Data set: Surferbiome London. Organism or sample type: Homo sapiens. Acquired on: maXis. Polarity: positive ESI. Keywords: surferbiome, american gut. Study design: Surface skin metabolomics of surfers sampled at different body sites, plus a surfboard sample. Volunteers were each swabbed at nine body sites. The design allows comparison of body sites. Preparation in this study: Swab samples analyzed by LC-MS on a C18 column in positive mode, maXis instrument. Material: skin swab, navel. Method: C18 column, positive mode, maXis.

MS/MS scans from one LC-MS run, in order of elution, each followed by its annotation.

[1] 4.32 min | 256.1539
pic 240.1284 / 5
pic 239.1274 / 45 <C13H19O4+ (NH3 lost)>
pic 231.1034 / 3
pic 181.0859 / 3
pic 164.0781 / 16
pic 163.0748 / 100 <C10H11O2+ (C3H11NO2 lost)>
pic 155.0680 / 3
pic 117.0906 / 18 <C6H13O2+ (C7H9NO2 lost)>
pic 116.0784 / 4
pic 115.0733 / 3
pic 113.0874 / 3
pic 105.0326 / 26 <C7H5O+ (C6H17NO3 lost)>
pic 99.0775 / 3
pic 83.0658 / 3
Annotation: Ion C13H22NO4+, likely [M+NH4]+ of C13H18O4; structure open. Likely class: Benzene and substituted derivatives.

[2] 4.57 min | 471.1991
pic 469.2427 / 25
pic 455.2668 / 7
pic 437.2595 / 7
pic 262.1131 / 12
pic 261.1099 / 100
pic 241.1863 / 7
pic 234.0850 / 9
pic 233.0789 / 26
pic 227.1244 / 7 <C10H20NaO4+>
pic 191.1093 / 6
pic 179.1070 / 6 <C11H15O2+>
pic 157.0895 / 8
pic 133.0981 / 7
pic 125.0920 / 6
Annotation: Ion formula C24H32NaO8+; adduct and structure open.

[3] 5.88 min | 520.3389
pic 520.3370 / 57 <C26H51NO7P+ precursor>
pic 518.3090 / 7
pic 293.1950 / 9
pic 233.1497 / 8
pic 233.0792 / 13 <C13H13O4+>
pic 229.1440 / 8
pic 195.0921 / 7
pic 193.0835 / 13
pic 184.0724 / 100 <C5H15NO4P+>
pic 161.0984 / 7
pic 150.0639 / 8
pic 149.0589 / 39 <C9H9O2+>
pic 105.0350 / 7
pic 104.1054 / 22
Annotation: Level 3: LPC 18:2 | C26H50NO7P | [M+H]+. The chain is known only by its carbons and double bonds.

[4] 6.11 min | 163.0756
pic 163.0759 / 100 <C10H11O2+ precursor>
pic 106.0358 / 6
pic 105.0331 / 84 <C7H5O+ (C3H6O lost)>
Annotation: Ion formula C10H11O2+; adduct and structure open.
Structure candidates for C10H10O2 [M+H]+, most likely first: Benzoylacetone, CC(=O)CC(=O)c1ccccc1, p=0.29 | Allyl benzoate, C=CCOC(=O)c1ccccc1, p=0.20 | not listed, p=0.51

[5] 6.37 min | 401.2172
pic 299.1459 / 42 <C15H23O6+ (C5H10O2 lost)>
pic 272.0838 / 27
pic 271.0820 / 53
pic 243.0859 / 21 <C11H15O6+ (C9H18O2 lost)>
pic 215.0186 / 100 <C8H7O7+ (C12H26O lost)>
pic 197.0077 / 15 <C8H5O6+>
pic 188.0272 / 17
pic 187.0228 / 87 <C7H7O6+>
pic 169.0133 / 80 <C7H5O5+>
pic 163.0750 / 18 <C10H11O2+>
pic 159.0281 / 46 <C6H7O5+>
pic 141.0176 / 60 <C6H5O4+>
pic 123.0061 / 24
pic 113.0198 / 9
Annotation: Ion C20H33O8+, likely [M+H]+ of C20H32O8; structure open. Likely class: Carboxylic acids and derivatives.

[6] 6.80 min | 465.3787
pic 465.3801 / 92 <C25H53O7+ precursor>
pic 284.1766 / 15
pic 283.1743 / 100 <C12H27O7+ (C13H26 lost)>
pic 239.1473 / 15 <C10H23O6+>
pic 221.1374 / 14
pic 210.1166 / 10
pic 177.1116 / 50
pic 133.0850 / 99
pic 132.1010 / 11
pic 113.1314 / 12 <C8H17+>
pic 111.1147 / 13
pic 103.0739 / 12
pic 103.0371 / 15
pic 89.0588 / 43
Annotation: Ion C25H53O7+, likely [M+H]+ of C25H52O7; structure open.
Structure candidates for C25H52O7 [M+H]+, most likely first: CCCCCCCCCCCCCOCCOCCOCCOCCOCCOCCO, p=0.34 | CC(C)CCCCCCCCCCOCCOCCOCCOCCOCCOCCO, p=0.13 | not listed, p=0.53

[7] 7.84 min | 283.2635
pic 283.2618 / 34 <C18H35O2+ precursor>
pic 266.2558 / 23
pic 265.2521 / 83 <C18H33O+ (H2O lost)>
pic 248.2459 / 17
pic 247.2415 / 100 <C18H31+ (2 H2O lost)>
pic 181.1583 / 23 <C12H21O+ (C6H14O lost)>
pic 171.1381 / 25 <C10H19O2+ (C8H16 lost)>
pic 167.1412 / 22
pic 157.1212 / 21 <C9H17O2+ (C9H18 lost)>
pic 153.1273 / 25 <C10H17O+ (C8H18O lost)>
pic 139.1109 / 22 <C9H15O+ (C9H20O lost)>
pic 97.1001 / 22 <C7H13+ (C11H22O2 lost)>
pic 85.0994 / 25
pic 81.0688 / 17 <C6H9+>
Annotation: Ion formula C18H35O2+; adduct and structure open.
